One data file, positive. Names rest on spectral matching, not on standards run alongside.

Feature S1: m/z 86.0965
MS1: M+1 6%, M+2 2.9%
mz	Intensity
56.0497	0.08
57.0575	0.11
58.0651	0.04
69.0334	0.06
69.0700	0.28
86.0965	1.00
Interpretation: The ion is C5H12N+. Estimated probability 1.00. tR 8.9 min. Energy setting: 57.
Fragment ions: 56.0497 C3H6N+ (C2H6 lost); 58.0651 C3H8N+ (C2H4 lost); 69.0700 C5H9+ (NH3 lost); 86.0965 precursor

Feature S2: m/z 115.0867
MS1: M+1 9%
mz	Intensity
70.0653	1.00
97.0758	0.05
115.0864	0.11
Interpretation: Likely formula C5H10N2O ([M+H]+, ion C5H11N2O+). Likely class: Carboxylic acids and derivatives. Estimated probability 0.96. tR 8.9 min. Energy setting: 57.
Fragment ions: 70.0653 C4H8N+ (CH3NO lost); 97.0758 C5H9N2+ (H2O lost); 115.0864 precursor
Chance of each structure: 3-aminopiperidin-2-one, NC1CCCNC1=O as [M+H]+: 0.33; Ornithine, NCCCC(N)C(=O)O as [M+H-H2O]+: 0.16; none of these: 0.51

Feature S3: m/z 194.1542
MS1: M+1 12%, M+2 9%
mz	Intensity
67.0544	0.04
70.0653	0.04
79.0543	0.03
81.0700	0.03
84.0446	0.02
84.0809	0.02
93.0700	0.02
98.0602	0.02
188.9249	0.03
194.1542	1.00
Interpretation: Likely formula C12H19NO ([M+H]+, ion C12H20NO+). Estimated probability 0.85. tR 8.9 min. Energy setting: 57.
Fragment ions: 67.0544 C5H7+; 70.0653 C4H8N+; 79.0543 C6H7+; 81.0700 C6H9+; 84.0446 C4H6NO+; 84.0809 C5H10N+; 93.0700 C7H9+; 98.0602 C5H8NO+ (C7H12 lost); 194.1542 precursor
Chance of each structure for C12H19NO [M+H]+: 1-azatricyclo[7.3.1.05,13]tridecan-2-one, O=C1CCC2CCCC3CCCN1C32: 0.15; 4-methyl-9-azatricyclo[7.3.0.03,5]dodecan-8-one, CC1C2CCC(=O)N3CCCC3CC12: 0.06; C=CCC1CCCC(=O)N2CCCC12: 0.05; none of these: 0.74

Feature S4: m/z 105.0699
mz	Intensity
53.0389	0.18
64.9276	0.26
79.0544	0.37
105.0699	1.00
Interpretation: The ion is C8H9+. Estimated probability 0.98. tR 8.9 min. Energy setting: 57.
Fragment ions: 53.0389 C4H5+ (C4H4 lost); 79.0544 C6H7+ (C2H2 lost); 105.0699 precursor
Chance of each structure for C8H8 [M+H]+: tricyclo[3.3.0.02,4]octa-1(5),6-diene, C1=CC2=C(C1)C1CC21: 0.14; tricyclo[4.2.0.02,5]octa-1,3-diene, C1=CC2C1=C1CCC12: 0.08; tricyclo[3.3.0.02,6]octa-1,3-diene, C1=CC2C3=C1C2CC3: 0.06; none of these: 0.72

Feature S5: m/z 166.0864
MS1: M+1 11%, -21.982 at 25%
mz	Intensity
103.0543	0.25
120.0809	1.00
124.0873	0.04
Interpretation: C9H11NO2, seen as [M+H]+. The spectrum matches Phenylalanine, c1(CC(N)C(=O)O)ccccc1 (MSI level 2). tR 8.9 min. Energy setting: 57.
Fragment ions: 103.0543 C8H7+ (CH5NO2 lost); 120.0809 C8H10N+ (CH2O2 lost)

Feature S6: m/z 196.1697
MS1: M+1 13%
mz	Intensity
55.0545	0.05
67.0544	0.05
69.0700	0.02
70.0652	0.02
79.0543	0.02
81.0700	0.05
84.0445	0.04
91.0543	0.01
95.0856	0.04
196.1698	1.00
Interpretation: The ion is C12H22NO+. Estimated probability 1.00. tR 8.9 min. Energy setting: 57.
Fragment ions: 55.0545 C4H7+; 67.0544 C5H7+; 69.0700 C5H9+; 70.0652 C4H8N+; 79.0543 C6H7+; 81.0700 C6H9+; 84.0445 C4H6NO+; 91.0543 C7H7+; 95.0856 C7H11+; 196.1698 precursor

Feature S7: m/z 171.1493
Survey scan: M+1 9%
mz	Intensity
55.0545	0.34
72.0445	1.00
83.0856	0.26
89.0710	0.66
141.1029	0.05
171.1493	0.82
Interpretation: Likely formula C9H18N2O ([M+H]+, ion C9H19N2O+). Estimated probability 0.89. tR 8.9 min. Energy setting: 57.
Fragment ions: 55.0545 C4H7+; 72.0445 C3H6NO+ (C6H13N lost); 83.0856 C6H11+ (C3H8N2O lost); 89.0710 C3H9N2O+ (C6H10 lost); 141.1029 C7H13N2O+ (C2H6 lost); 171.1493 precursor
Chance of each structure for C9H18N2O [M+H]+: 3-Cyclohexyl-1,1-dimethylurea, CN(C)C(=O)NC1CCCCC1: 0.28; none of these: 0.72

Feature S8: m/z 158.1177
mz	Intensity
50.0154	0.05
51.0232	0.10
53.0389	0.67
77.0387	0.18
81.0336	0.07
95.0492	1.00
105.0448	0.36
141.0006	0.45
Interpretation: The ion is C8H16NO2+. Estimated probability 0.98. tR 8.9 min. Energy setting: 57.
Fragment ions: 51.0232 C4H3+; 53.0389 C4H5+; 77.0387 C6H5+ (C2H11NO2 lost); 81.0336 C5H5O+ (C3H11NO lost); 95.0492 C6H7O+ (C2H9NO lost)

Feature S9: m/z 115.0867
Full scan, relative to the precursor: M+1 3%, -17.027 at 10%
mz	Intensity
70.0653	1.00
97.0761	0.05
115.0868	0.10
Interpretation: The ion is C5H11N2O+. Estimated probability 1.00. tR 9.0 min. Energy setting: 57.
Fragment ions: 70.0653 C4H8N+ (CH3NO lost); 97.0761 C5H9N2+ (H2O lost); 115.0868 precursor
Chance of each structure: 3-aminopiperidin-2-one, NC1CCCNC1=O as [M+H]+: 0.34; Ornithine, NCCCC(N)C(=O)O as [M+H-H2O]+: 0.28; prolinamide, NC(=O)C1CCCN1 as [M+H]+: 0.07; none of these: 0.31

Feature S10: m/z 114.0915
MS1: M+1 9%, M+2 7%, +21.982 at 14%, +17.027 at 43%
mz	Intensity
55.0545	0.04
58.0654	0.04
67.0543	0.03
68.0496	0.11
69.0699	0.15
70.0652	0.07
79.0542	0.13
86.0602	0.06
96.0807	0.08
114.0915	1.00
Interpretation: The ion is C6H12NO+. Estimated probability 1.00. tR 9.0 min. Energy setting: 57.
Fragment ions: 55.0545 C4H7+ (C2H5NO lost); 58.0654 C3H8N+ (C3H4O lost); 67.0543 C5H7+ (CH5NO lost); 68.0496 C4H6N+ (C2H6O lost); 69.0699 C5H9+ (CH3NO lost); 70.0652 C4H8N+ (C2H4O lost); 79.0542 C6H7+ (H2O + NH3 lost); 86.0602 C4H8NO+ (C2H4 lost); 96.0807 C6H10N+ (H2O lost); 114.0915 precursor

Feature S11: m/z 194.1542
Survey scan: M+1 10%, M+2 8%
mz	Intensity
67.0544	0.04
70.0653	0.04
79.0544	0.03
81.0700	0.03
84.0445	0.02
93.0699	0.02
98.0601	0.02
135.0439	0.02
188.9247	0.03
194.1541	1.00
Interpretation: The ion is C12H20NO+. Estimated probability 0.99. tR 9.0 min. Energy setting: 57.
Fragment ions: 67.0544 C5H7+; 70.0653 C4H8N+; 79.0544 C6H7+; 81.0700 C6H9+; 84.0445 C4H6NO+; 93.0699 C7H9+; 98.0601 C5H8NO+ (C7H12 lost); 194.1541 precursor

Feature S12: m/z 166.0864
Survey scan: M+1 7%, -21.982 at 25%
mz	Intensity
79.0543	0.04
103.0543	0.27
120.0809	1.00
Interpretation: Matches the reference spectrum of Phenylalanine. Formula C9H11NO2, ion [M+H]+, structure NC(Cc1ccccc1)C(=O)O. Belongs to Organic acids and derivatives / Carboxylic acids and derivatives. tR 9.0 min. Energy setting: 57.
Fragment ions: 79.0543 C6H7+ (C3H5NO2 lost); 103.0543 C8H7+ (CH5NO2 lost); 120.0809 C8H10N+ phenylalanine immonium

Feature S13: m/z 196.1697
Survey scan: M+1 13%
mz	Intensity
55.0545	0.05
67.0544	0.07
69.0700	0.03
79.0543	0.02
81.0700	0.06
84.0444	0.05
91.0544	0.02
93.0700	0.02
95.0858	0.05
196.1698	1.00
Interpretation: Likely formula C12H21NO ([M+H]+, ion C12H22NO+). Estimated probability 0.74. tR 9.0 min. Energy setting: 57.
Fragment ions: 55.0545 C4H7+; 67.0544 C5H7+; 69.0700 C5H9+; 79.0543 C6H7+; 81.0700 C6H9+; 84.0444 C4H6NO+; 91.0544 C7H7+; 93.0700 C7H9+; 95.0858 C7H11+; 196.1698 precursor
Chance of each structure for C12H21NO [M+H]+: 5-[(E)-oct-1-enyl]pyrrolidin-2-one, CCCCCCC=CC1CCC(=O)N1: 0.16; none of these: 0.84

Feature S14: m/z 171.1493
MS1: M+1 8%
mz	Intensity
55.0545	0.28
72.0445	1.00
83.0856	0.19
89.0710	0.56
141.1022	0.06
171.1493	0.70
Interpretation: Likely formula C9H18N2O ([M+H]+, ion C9H19N2O+). Estimated probability 0.89. tR 9.0 min. Energy setting: 57.
Fragment ions: 55.0545 C4H7+; 72.0445 C3H6NO+ (C6H13N lost); 83.0856 C6H11+ (C3H8N2O lost); 89.0710 C3H9N2O+ (C6H10 lost); 141.1022 C7H13N2O+ (C2H6 lost); 171.1493 precursor
Chance of each structure for C9H18N2O [M+H]+: 3-Cyclohexyl-1,1-dimethylurea, CN(C)C(=O)NC1CCCCC1: 0.28; none of these: 0.72

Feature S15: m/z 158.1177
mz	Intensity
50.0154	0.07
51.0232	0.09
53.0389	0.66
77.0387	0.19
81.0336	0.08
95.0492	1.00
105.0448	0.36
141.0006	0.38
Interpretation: The ion is C8H16NO2+. Estimated probability 0.98. tR 9.0 min. Energy setting: 57.
Fragment ions: 51.0232 C4H3+; 53.0389 C4H5+; 77.0387 C6H5+ (C2H11NO2 lost); 81.0336 C5H5O+ (C3H11NO lost); 95.0492 C6H7O+ (C2H9NO lost)

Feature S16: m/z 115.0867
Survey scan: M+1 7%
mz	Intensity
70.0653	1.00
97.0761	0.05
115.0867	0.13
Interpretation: The ion is C5H11N2O+. Likely class: Carboxylic acids and derivatives. Estimated probability 1.00. tR 9.0 min. Energy setting: 57.
Fragment ions: 70.0653 C4H8N+ (CH3NO lost); 97.0761 C5H9N2+ (H2O lost); 115.0867 precursor
Chance of each structure: 3-aminopiperidin-2-one, NC1CCCNC1=O as [M+H]+: 0.38; Ornithine, NCCCC(N)C(=O)O as [M+H-H2O]+: 0.25; none of these: 0.37

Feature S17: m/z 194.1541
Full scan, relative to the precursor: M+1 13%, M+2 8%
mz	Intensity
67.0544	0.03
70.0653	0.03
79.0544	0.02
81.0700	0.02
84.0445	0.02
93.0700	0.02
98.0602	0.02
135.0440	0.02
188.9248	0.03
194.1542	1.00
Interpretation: The ion is C12H20NO+. Estimated probability 0.99. tR 9.1 min. Energy setting: 57.
Fragment ions: 67.0544 C5H7+; 70.0653 C4H8N+; 79.0544 C6H7+; 81.0700 C6H9+; 84.0445 C4H6NO+; 93.0700 C7H9+; 98.0602 C5H8NO+ (C7H12 lost); 194.1542 precursor

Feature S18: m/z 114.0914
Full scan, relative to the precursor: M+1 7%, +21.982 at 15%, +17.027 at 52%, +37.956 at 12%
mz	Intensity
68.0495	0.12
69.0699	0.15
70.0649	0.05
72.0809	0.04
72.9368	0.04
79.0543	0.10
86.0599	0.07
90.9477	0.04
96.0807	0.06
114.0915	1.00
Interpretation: The ion is C6H12NO+. Estimated probability 1.00. tR 9.1 min. Energy setting: 57.
Fragment ions: 68.0495 C4H6N+ (C2H6O lost); 69.0699 C5H9+ (CH3NO lost); 70.0649 C4H8N+ (C2H4O lost); 72.0809 C4H10N+ (C2H2O lost); 79.0543 C6H7+ (H2O + NH3 lost); 86.0599 C4H8NO+ (C2H4 lost); 96.0807 C6H10N+ (H2O lost); 114.0915 precursor

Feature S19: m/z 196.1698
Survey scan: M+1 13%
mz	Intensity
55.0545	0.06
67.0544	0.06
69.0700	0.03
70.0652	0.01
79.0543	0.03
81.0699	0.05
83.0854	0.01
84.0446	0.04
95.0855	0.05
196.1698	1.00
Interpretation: Likely formula C12H21NO ([M+H]+, ion C12H22NO+). Estimated probability 0.74. tR 9.1 min. Energy setting: 57.
Fragment ions: 55.0545 C4H7+; 67.0544 C5H7+; 69.0700 C5H9+; 70.0652 C4H8N+; 79.0543 C6H7+; 81.0699 C6H9+; 83.0854 C6H11+; 84.0446 C4H6NO+; 95.0855 C7H11+; 196.1698 precursor
Chance of each structure for C12H21NO [M+H]+: 5-[(E)-oct-1-enyl]pyrrolidin-2-one, CCCCCCC=CC1CCC(=O)N1: 0.16; none of these: 0.84

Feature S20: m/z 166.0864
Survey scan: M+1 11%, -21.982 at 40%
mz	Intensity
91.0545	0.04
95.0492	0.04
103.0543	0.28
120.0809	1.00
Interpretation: [M+H]+, C9H11NO2, NC(Cc1ccccc1)C(=O)O, Phenylalanine [level 2]. tR 9.1 min. Energy setting: 57.
Fragment ions: 91.0545 C7H7+ (C2H5NO2 lost); 95.0492 C6H7O+ (C3H5NO lost); 103.0543 C8H7+ (CH5NO2 lost); 120.0809 C8H10N+ (CH2O2 lost)

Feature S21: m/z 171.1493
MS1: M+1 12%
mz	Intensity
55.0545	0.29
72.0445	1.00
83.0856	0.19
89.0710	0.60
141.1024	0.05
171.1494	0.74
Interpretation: Likely formula C9H18N2O ([M+H]+, ion C9H19N2O+). Estimated probability 0.89. tR 9.1 min. Energy setting: 57.
Fragment ions: 55.0545 C4H7+; 72.0445 C3H6NO+ (C6H13N lost); 83.0856 C6H11+ (C3H8N2O lost); 89.0710 C3H9N2O+ (C6H10 lost); 141.1024 C7H13N2O+ (C2H6 lost); 171.1494 precursor
Chance of each structure for C9H18N2O [M+H]+: 3-Cyclohexyl-1,1-dimethylurea, CN(C)C(=O)NC1CCCCC1: 0.28; none of these: 0.72

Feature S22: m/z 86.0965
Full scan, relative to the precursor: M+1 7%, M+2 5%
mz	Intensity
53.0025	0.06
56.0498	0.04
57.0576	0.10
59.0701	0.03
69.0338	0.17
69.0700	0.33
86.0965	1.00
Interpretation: The ion is C5H12N+. Possibly formed in the source. Estimated probability 1.00. tR 9.1 min. Energy setting: 57.
Fragment ions: 56.0498 C3H6N+ (C2H6 lost); 69.0700 C5H9+ (NH3 lost); 86.0965 precursor

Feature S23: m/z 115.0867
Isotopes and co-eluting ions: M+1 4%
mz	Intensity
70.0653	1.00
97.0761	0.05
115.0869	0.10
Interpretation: The ion is C5H11N2O+. Likely class: Carboxylic acids and derivatives. Estimated probability 1.00. tR 9.1 min. Energy setting: 57.
Fragment ions: 70.0653 C4H8N+ (CH3NO lost); 97.0761 C5H9N2+ (H2O lost); 115.0869 precursor
Chance of each structure: 3-aminopiperidin-2-one, NC1CCCNC1=O as [M+H]+: 0.34; Ornithine, NCCCC(N)C(=O)O as [M+H-H2O]+: 0.28; prolinamide, NC(=O)C1CCCN1 as [M+H]+: 0.07; none of these: 0.31

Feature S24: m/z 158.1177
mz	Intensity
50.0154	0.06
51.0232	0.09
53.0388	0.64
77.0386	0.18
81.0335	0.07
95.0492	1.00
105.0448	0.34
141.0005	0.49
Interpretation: The ion is C8H16NO2+. Estimated probability 0.98. tR 9.1 min. Energy setting: 57.
Fragment ions: 51.0232 C4H3+; 53.0388 C4H5+; 77.0386 C6H5+ (C2H11NO2 lost); 81.0335 C5H5O+ (C3H11NO lost); 95.0492 C6H7O+ (C2H9NO lost)

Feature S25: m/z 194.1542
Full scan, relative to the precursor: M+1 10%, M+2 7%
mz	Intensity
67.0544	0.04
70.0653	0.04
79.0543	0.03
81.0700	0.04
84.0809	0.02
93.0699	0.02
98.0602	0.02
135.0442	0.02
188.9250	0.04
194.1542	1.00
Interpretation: The ion is C12H20NO+. Estimated probability 0.99. tR 9.1 min. Energy setting: 57.
Fragment ions: 67.0544 C5H7+; 70.0653 C4H8N+; 79.0543 C6H7+; 81.0700 C6H9+; 84.0809 C5H10N+; 93.0699 C7H9+; 98.0602 C5H8NO+ (C7H12 lost); 194.1542 precursor

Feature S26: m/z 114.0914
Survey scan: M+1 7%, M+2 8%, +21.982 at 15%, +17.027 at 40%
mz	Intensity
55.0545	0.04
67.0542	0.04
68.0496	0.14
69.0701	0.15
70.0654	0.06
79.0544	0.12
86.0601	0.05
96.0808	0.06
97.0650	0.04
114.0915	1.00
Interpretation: The ion is C6H12NO+. Estimated probability 1.00. tR 9.1 min. Energy setting: 57.
Fragment ions: 55.0545 C4H7+ (C2H5NO lost); 67.0542 C5H7+ (CH5NO lost); 68.0496 C4H6N+ (C2H6O lost); 69.0701 C5H9+ (CH3NO lost); 70.0654 C4H8N+ (C2H4O lost); 79.0544 C6H7+ (H2O + NH3 lost); 86.0601 C4H8NO+ (C2H4 lost); 96.0808 C6H10N+ (H2O lost); 97.0650 C6H9O+ (NH3 lost); 114.0915 precursor

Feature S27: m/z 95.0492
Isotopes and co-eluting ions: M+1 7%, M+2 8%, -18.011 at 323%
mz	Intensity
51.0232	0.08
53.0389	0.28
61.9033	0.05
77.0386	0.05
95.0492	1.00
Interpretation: The ion is C6H7O+. Possibly formed in the source. Estimated probability 0.98. tR 9.2 min. Energy setting: 57.
Fragment ions: 51.0232 C4H3+ (C2H4O lost); 53.0389 C4H5+ (C2H2O lost); 77.0386 C6H5+ (H2O lost); 95.0492 precursor

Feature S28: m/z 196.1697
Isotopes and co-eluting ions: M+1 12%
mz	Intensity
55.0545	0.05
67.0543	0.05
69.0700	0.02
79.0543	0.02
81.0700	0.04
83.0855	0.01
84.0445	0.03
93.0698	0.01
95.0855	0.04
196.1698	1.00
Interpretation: Likely formula C12H21NO ([M+H]+, ion C12H22NO+). Estimated probability 0.75. tR 9.2 min. Energy setting: 57.
Fragment ions: 55.0545 C4H7+; 67.0543 C5H7+; 69.0700 C5H9+; 79.0543 C6H7+; 81.0700 C6H9+; 83.0855 C6H11+; 84.0445 C4H6NO+; 93.0698 C7H9+; 95.0855 C7H11+; 196.1698 precursor
Chance of each structure for C12H21NO [M+H]+: 5-[(E)-oct-1-enyl]pyrrolidin-2-one, CCCCCCC=CC1CCC(=O)N1: 0.16; none of these: 0.84

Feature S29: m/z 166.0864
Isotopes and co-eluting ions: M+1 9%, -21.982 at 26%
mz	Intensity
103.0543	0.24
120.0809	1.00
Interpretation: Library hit: Phenylalanine; C9H11NO2; [M+H]+; NC(Cc1ccccc1)C(=O)O. tR 9.2 min. Energy setting: 57.
Fragment ions: 103.0543 C8H7+ (CH5NO2 lost); 120.0809 C8H10N+ (CH2O2 lost)

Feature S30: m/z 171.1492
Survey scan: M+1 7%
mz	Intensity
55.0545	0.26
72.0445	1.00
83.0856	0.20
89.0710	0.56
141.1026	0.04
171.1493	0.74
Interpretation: Likely formula C9H18N2O ([M+H]+, ion C9H19N2O+). Estimated probability 0.89. tR 9.2 min. Energy setting: 57.
Fragment ions: 55.0545 C4H7+; 72.0445 C3H6NO+ (C6H13N lost); 83.0856 C6H11+ (C3H8N2O lost); 89.0710 C3H9N2O+ (C6H10 lost); 141.1026 C7H13N2O+ (C2H6 lost); 171.1493 precursor
Chance of each structure for C9H18N2O [M+H]+: 3-Cyclohexyl-1,1-dimethylurea, CN(C)C(=O)NC1CCCCC1: 0.28; none of these: 0.72

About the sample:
Source given for the study: Eggerthella lenta
Instrument: Thermo Q Exactive HF hybrid Orbitrap
This injection: material: Bacterial culture supernatant; chromatography: HILIC; ACQUITY UPLC BEH Amide (150 x 2.1mm,1.7um)
Title: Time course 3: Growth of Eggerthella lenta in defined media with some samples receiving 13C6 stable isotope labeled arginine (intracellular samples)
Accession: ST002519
